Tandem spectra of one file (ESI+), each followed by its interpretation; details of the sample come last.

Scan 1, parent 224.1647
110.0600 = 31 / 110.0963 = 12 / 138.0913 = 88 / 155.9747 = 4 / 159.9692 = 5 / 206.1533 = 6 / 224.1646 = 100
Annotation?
Ion formula C13H22NO2+; adduct and structure open. Retention time: 8.2 min.
Assigned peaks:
  110.0600 C6H8NO+
  110.0963 C7H12N+
  138.0913 C8H12NO+ (C5H10O lost)
  206.1533 C13H20NO+ (H2O lost)
  224.1646 precursor

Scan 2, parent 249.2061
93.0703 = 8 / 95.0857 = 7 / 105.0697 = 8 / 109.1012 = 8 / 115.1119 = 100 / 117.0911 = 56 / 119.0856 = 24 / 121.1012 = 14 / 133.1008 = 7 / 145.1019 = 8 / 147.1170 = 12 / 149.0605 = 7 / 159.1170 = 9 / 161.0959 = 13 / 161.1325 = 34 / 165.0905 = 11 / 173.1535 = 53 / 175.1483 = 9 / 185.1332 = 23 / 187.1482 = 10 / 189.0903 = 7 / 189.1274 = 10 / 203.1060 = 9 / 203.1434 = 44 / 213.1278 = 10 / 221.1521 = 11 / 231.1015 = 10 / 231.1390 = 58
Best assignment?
C13H29O4+; most likely C13H28O4 as [M+H]+. No structure assigned. Class: Organooxygen compounds. Retention time: 8.1 min.
Assigned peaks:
  93.0703 C7H9+
  95.0857 C7H11+
  105.0697 C8H9+
  109.1012 C8H13+
  115.1119 C7H15O+
  117.0911 C6H13O2+
  119.0856 C9H11+
  121.1012 C9H13+
  133.1008 C10H13+
  147.1170 C11H15+
  161.1325 C12H17+ (CH12O4 lost)
  173.1535 C10H21O2+ (C3H8O2 lost)

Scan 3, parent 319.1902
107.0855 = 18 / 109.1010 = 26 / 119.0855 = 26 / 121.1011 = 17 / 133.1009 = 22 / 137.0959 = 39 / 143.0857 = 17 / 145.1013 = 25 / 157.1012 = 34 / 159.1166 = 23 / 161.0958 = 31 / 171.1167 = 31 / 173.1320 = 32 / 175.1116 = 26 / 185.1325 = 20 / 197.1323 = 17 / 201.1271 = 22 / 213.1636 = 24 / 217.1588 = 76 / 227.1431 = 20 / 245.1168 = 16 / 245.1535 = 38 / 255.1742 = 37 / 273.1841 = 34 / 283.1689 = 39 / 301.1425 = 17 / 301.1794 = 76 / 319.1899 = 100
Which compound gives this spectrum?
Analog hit: parthenolide | C=C1C(=O)OC2C1CCC(C)=CCCC1(C)OC21 | [M+H]+ | delta +70.0419 | +C4H6O. (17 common, 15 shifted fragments) Formula C19H26O4, [M+H]+. The scaffold is a hypothesis. Retention time: 7.8 min.
Assigned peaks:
  107.0855 C8H11+
  109.1010 C8H13+
  119.0855 C9H11+
  121.1011 C9H13+
  133.1009 C10H13+
  137.0959 C9H13O+
  143.0857 C11H11+
  145.1013 C11H13+
  157.1012 C12H13+
  159.1166 C12H15+
  161.0958 C11H13O+
  171.1167 C13H15+
  175.1116 C12H15O+
  185.1325 C14H17+
  201.1271 C14H17O+
  217.1588 C15H21O+
  227.1431 C16H19O+ (C3H8O3 lost)
  245.1168 C15H17O3+ (C4H10O lost)
  245.1535 C16H21O2+ (C3H6O2 lost)
  255.1742 C18H23O+ (CH2O2 + H2O lost)
  273.1841 C18H25O2+ (CH2O2 lost)
  283.1689 C19H23O2+ (2 H2O lost)
  301.1794 C19H25O3+ (H2O lost)
  319.1899 precursor

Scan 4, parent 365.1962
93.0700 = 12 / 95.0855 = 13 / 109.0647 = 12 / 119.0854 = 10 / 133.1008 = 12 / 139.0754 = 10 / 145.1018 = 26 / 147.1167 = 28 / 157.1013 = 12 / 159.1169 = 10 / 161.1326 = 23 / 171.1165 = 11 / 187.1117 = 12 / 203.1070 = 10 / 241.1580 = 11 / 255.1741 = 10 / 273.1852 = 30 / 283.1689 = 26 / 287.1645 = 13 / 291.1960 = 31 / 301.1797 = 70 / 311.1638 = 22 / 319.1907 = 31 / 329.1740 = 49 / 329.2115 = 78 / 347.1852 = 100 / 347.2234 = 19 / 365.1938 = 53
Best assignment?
C20H29O6+; most likely C20H28O6 as [M+H]+. No structure assigned. Retention time: 8.1 min.
Assigned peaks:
  93.0700 C7H9+
  95.0855 C7H11+
  109.0647 C7H9O+
  119.0854 C9H11+
  133.1008 C10H13+
  139.0754 C8H11O2+
  145.1018 C11H13+
  147.1167 C11H15+
  157.1013 C12H13+
  159.1169 C12H15+
  161.1326 C12H17+
  171.1165 C13H15+
  187.1117 C13H15O+
  203.1070 C13H15O2+
  241.1580 C17H21O+
  255.1741 C18H23O+
  273.1852 C18H25O2+ (C2H4O4 lost)
  283.1689 C19H23O2+ (CH6O4 lost)
  287.1645 C18H23O3+ (C2H6O3 lost)
  291.1960 C18H27O3+ (C2H2O3 lost)
  301.1797 C19H25O3+ (CH2O2 + H2O lost)
  311.1638 C20H23O3+ (3 H2O lost)
  319.1907 C19H27O4+ (CH2O2 lost)
  329.1740 C20H25O4+ (2 H2O lost)
  347.1852 C20H27O5+ (H2O lost)
  365.1938 precursor

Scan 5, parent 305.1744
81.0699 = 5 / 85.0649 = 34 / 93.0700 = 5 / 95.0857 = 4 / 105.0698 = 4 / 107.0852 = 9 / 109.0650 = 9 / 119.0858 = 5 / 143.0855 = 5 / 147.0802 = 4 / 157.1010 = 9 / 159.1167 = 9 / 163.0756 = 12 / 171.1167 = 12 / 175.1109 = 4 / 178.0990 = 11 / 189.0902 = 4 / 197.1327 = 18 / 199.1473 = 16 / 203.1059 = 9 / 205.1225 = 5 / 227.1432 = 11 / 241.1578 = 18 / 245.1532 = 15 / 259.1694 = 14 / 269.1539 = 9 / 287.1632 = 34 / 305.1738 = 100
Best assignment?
Ion formula C18H25O4+; adduct and structure open. Retention time: 8.0 min.
Assigned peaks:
  81.0699 C6H9+
  85.0649 C5H9O+
  93.0700 C7H9+
  95.0857 C7H11+
  105.0698 C8H9+
  107.0852 C8H11+
  109.0650 C7H9O+
  119.0858 C9H11+
  143.0855 C11H11+
  147.0802 C10H11O+
  157.1010 C12H13+
  159.1167 C12H15+
  163.0756 C10H11O2+
  171.1167 C13H15+
  175.1109 C12H15O+
  178.0990 C11H14O2+•
  189.0902 C12H13O2+
  197.1327 C15H17+
  199.1473 C15H19+
  203.1059 C13H15O2+
  205.1225 C13H17O2+
  227.1432 C16H19O+ (C2H6O3 lost)
  241.1578 C17H21O+ (CH2O2 + H2O lost)
  245.1532 C16H21O2+ (C2H4O2 lost)
  259.1694 C17H23O2+ (CH2O2 lost)
  269.1539 C18H21O2+ (2 H2O lost)
  287.1632 C18H23O3+ (H2O lost)
  305.1738 precursor

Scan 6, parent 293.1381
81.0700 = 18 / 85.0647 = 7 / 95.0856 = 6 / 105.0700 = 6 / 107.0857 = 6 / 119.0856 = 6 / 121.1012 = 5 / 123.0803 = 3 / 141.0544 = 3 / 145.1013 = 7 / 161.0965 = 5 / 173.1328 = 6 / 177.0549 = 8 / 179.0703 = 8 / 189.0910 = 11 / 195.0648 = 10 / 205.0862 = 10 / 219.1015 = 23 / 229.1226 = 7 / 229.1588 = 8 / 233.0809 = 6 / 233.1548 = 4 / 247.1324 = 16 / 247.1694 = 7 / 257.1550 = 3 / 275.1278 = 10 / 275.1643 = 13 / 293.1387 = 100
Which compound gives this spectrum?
Ion formula C16H21O5+; adduct and structure open. Retention time: 7.8 min.
Assigned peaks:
  81.0700 C6H9+
  85.0647 C5H9O+
  95.0856 C7H11+
  105.0700 C8H9+
  107.0857 C8H11+
  119.0856 C9H11+
  121.1012 C9H13+
  123.0803 C8H11O+
  141.0544 C7H9O3+
  145.1013 C11H13+
  161.0965 C11H13O+
  173.1328 C13H17+
  177.0549 C10H9O3+
  179.0703 C10H11O3+
  189.0910 C12H13O2+
  195.0648 C10H11O4+ (C6H10O lost)
  205.0862 C12H13O3+ (C4H8O2 lost)
  219.1015 C13H15O3+ (C3H6O2 lost)
  229.1226 C15H17O2+ (CH2O2 + H2O lost)
  233.0809 C13H13O4+ (C3H8O lost)
  247.1324 C15H19O3+ (CH2O2 lost)
  275.1278 C16H19O4+ (H2O lost)
  293.1387 precursor

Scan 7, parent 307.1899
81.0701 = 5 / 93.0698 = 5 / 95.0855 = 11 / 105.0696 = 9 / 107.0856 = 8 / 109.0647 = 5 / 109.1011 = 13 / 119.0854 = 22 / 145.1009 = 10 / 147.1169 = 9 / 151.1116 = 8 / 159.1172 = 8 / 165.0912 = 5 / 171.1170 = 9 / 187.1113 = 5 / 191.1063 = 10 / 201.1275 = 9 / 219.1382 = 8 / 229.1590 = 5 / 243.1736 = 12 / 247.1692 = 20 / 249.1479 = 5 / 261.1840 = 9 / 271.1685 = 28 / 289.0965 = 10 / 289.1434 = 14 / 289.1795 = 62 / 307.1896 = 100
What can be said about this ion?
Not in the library, but it fragments like parthenolide (C=C1C(=O)OC2C1CCC(C)=CCCC1(C)OC21) offset by +58.0419 = +C3H6O. (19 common, 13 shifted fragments) So [M+H]+ of C18H26O4. The scaffold is a hypothesis. Retention time: 7.9 min.
Assigned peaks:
  81.0701 C6H9+
  93.0698 C7H9+
  95.0855 C7H11+
  105.0696 C8H9+
  107.0856 C8H11+
  109.0647 C7H9O+
  109.1011 C8H13+
  119.0854 C9H11+
  145.1009 C11H13+
  147.1169 C11H15+
  151.1116 C10H15O+
  159.1172 C12H15+
  171.1170 C13H15+
  187.1113 C13H15O+
  191.1063 C12H15O2+
  201.1275 C14H17O+
  219.1382 C14H19O2+ (C4H8O2 lost)
  229.1590 C16H21O+ (C2H6O3 lost)
  243.1736 C17H23O+ (CH2O2 + H2O lost)
  247.1692 C16H23O2+ (C2H4O2 lost)
  249.1479 C15H21O3+ (C3H6O lost)
  261.1840 C17H25O2+ (CH2O2 lost)
  271.1685 C18H23O2+ (2 H2O lost)
  289.1795 C18H25O3+ (H2O lost)
  307.1896 precursor

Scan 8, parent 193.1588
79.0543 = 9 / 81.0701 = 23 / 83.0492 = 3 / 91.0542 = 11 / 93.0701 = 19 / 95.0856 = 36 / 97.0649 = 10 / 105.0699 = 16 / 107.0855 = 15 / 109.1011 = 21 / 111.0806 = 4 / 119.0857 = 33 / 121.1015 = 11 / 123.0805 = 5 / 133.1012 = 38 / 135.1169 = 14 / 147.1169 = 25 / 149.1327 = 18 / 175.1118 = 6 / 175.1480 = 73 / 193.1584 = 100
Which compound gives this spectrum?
Ion formula C13H21O+; adduct and structure open. May be an in-source fragment. Retention time: 8.2 min.
Assigned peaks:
  79.0543 C6H7+
  81.0701 C6H9+
  83.0492 C5H7O+
  91.0542 C7H7+
  93.0701 C7H9+
  95.0856 C7H11+ (C6H10O lost)
  97.0649 C6H9O+ (C7H12 lost)
  105.0699 C8H9+ (C5H12O lost)
  107.0855 C8H11+ (C5H10O lost)
  109.1011 C8H13+ (C5H8O lost)
  111.0806 C7H11O+ (C6H10 lost)
  119.0857 C9H11+ (C4H10O lost)
  121.1015 C9H13+ (C4H8O lost)
  123.0805 C8H11O+ (C5H10 lost)
  133.1012 C10H13+ (C3H8O lost)
  135.1169 C10H15+ (C3H6O lost)
  147.1169 C11H15+ (C2H6O lost)
  149.1327 C11H17+ (C2H4O lost)
  175.1480 C13H19+ (H2O lost)
  193.1584 precursor

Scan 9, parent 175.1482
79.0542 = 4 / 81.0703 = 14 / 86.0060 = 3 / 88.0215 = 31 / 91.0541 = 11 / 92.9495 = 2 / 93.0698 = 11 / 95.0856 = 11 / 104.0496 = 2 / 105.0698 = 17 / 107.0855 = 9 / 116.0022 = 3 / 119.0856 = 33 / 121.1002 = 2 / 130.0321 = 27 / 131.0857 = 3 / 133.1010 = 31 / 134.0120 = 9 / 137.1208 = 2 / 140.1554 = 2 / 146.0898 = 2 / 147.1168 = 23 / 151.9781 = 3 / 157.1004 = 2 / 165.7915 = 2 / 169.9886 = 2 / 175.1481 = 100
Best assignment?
Ion formula C13H19+; adduct and structure open. Retention time: 8.2 min.
Structure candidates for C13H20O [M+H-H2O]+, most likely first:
  2,5,5-trimethyl-1,3,6,7-tetrahydronaphthalen-2-ol, CC1(O)CC=C2C(=CCCC2(C)C)C1 0.12
  CC1=CC2=CC(O)CC(C)(C)C2CC1 (in silico) 0.03
  other 0.85
Assigned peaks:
  79.0542 C6H7+ (C7H12 lost)
  81.0703 C6H9+ (C7H10 lost)
  91.0541 C7H7+ (C6H12 lost)
  93.0698 C7H9+ (C6H10 lost)
  95.0856 C7H11+ (C6H8 lost)
  105.0698 C8H9+ (C5H10 lost)
  107.0855 C8H11+ (C5H8 lost)
  119.0856 C9H11+ (C4H8 lost)
  131.0857 C10H11+ (C3H8 lost)
  133.1010 C10H13+ (C3H6 lost)
  147.1168 C11H15+ (C2H4 lost)
  175.1481 precursor

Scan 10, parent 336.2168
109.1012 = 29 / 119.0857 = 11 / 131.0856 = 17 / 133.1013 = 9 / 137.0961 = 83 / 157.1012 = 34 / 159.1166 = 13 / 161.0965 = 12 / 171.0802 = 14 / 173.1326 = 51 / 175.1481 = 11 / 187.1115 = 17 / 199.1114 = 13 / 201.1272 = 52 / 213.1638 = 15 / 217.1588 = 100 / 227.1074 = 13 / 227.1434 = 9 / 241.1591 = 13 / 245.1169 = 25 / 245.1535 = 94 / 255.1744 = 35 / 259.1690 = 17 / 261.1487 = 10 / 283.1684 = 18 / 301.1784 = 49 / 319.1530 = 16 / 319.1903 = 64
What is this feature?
Ion formula C19H30NO4+; adduct and structure open. Retention time: 7.8 min.
Assigned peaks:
  109.1012 C8H13+
  119.0857 C9H11+
  131.0856 C10H11+
  133.1013 C10H13+
  137.0961 C9H13O+
  157.1012 C12H13+
  159.1166 C12H15+
  161.0965 C11H13O+
  171.0802 C12H11O+
  173.1326 C13H17+
  175.1481 C13H19+
  187.1115 C13H15O+
  201.1272 C14H17O+
  213.1638 C16H21+
  217.1588 C15H21O+
  227.1434 C16H19O+
  241.1591 C17H21O+ (C2H9NO3 lost)
  245.1535 C16H21O2+ (C3H9NO2 lost)
  255.1744 C18H23O+ (CH7NO3 lost)
  259.1690 C17H23O2+ (C2H7NO2 lost)
  261.1487 C16H21O3+ (C3H9NO lost)
  283.1684 C19H23O2+ (2 H2O + NH3 lost)
  319.1903 C19H27O4+ (NH3 lost)

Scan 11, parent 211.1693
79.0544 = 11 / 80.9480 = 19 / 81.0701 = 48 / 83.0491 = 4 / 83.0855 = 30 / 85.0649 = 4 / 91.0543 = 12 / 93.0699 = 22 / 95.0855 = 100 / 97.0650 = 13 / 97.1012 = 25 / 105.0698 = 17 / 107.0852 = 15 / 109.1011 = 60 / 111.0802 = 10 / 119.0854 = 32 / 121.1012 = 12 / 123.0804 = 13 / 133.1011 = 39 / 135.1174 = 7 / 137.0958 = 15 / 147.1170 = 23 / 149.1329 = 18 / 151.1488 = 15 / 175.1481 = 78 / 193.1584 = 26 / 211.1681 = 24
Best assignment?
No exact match. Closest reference: 3-hydroxylauric acid, CCCCCCCCCC(O)CC(=O)O ([M+H-H2O]+ 199.1693), shifted by +12.0000 (+C). (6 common, 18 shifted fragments) Ion formula C13H23O2+. The link is tentative. Retention time: 8.2 min.
Assigned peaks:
  79.0544 C6H7+
  81.0701 C6H9+
  83.0491 C5H7O+
  83.0855 C6H11+
  85.0649 C5H9O+
  91.0543 C7H7+
  93.0699 C7H9+
  95.0855 C7H11+
  97.0650 C6H9O+
  97.1012 C7H13+
  105.0698 C8H9+
  107.0852 C8H11+
  109.1011 C8H13+
  111.0802 C7H11O+
  121.1012 C9H13+ (C4H10O2 lost)
  123.0804 C8H11O+ (C5H12O lost)
  133.1011 C10H13+ (C3H10O2 lost)
  135.1174 C10H15+ (C3H8O2 lost)
  137.0958 C9H13O+ (C4H10O lost)
  147.1170 C11H15+ (C2H8O2 lost)
  149.1329 C11H17+ (C2H6O2 lost)
  151.1488 C11H19+ (C2H4O2 lost)
  175.1481 C13H19+ (2 H2O lost)
  193.1584 C13H21O+ (H2O lost)
  211.1681 precursor

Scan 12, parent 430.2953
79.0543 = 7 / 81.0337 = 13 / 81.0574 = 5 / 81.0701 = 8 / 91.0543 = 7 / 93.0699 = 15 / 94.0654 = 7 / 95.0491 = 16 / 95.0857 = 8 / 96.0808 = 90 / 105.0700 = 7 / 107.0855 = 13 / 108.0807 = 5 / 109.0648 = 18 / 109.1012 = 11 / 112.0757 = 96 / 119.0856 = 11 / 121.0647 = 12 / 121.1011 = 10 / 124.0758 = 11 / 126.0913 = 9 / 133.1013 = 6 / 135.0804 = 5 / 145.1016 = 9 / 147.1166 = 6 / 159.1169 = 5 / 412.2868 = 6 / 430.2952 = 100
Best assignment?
Ion formula C26H40NO4+; adduct and structure open. Retention time: 8.1 min.
Assigned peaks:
  79.0543 C6H7+
  81.0337 C5H5O+
  81.0701 C6H9+
  91.0543 C7H7+
  93.0699 C7H9+
  94.0654 C6H8N+
  95.0491 C6H7O+
  95.0857 C7H11+
  96.0808 C6H10N+
  105.0700 C8H9+
  107.0855 C8H11+
  108.0807 C7H10N+
  109.0648 C7H9O+
  109.1012 C8H13+
  112.0757 C6H10NO+
  119.0856 C9H11+
  121.0647 C8H9O+
  121.1011 C9H13+
  124.0758 C7H10NO+
  126.0913 C7H12NO+
  133.1013 C10H13+
  135.0804 C9H11O+
  145.1016 C11H13+
  147.1166 C11H15+
  159.1169 C12H15+
  430.2952 precursor

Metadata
Source given for the study: environmental samples
MS platform: Q Exactive
Preparation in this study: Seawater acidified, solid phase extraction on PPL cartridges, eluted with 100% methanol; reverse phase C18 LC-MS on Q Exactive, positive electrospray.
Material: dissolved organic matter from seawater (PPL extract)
Extract: solid phase extraction (PPL), methanol
Method: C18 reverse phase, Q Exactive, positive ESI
Dataset: Lab ETNP 2017 and 2018
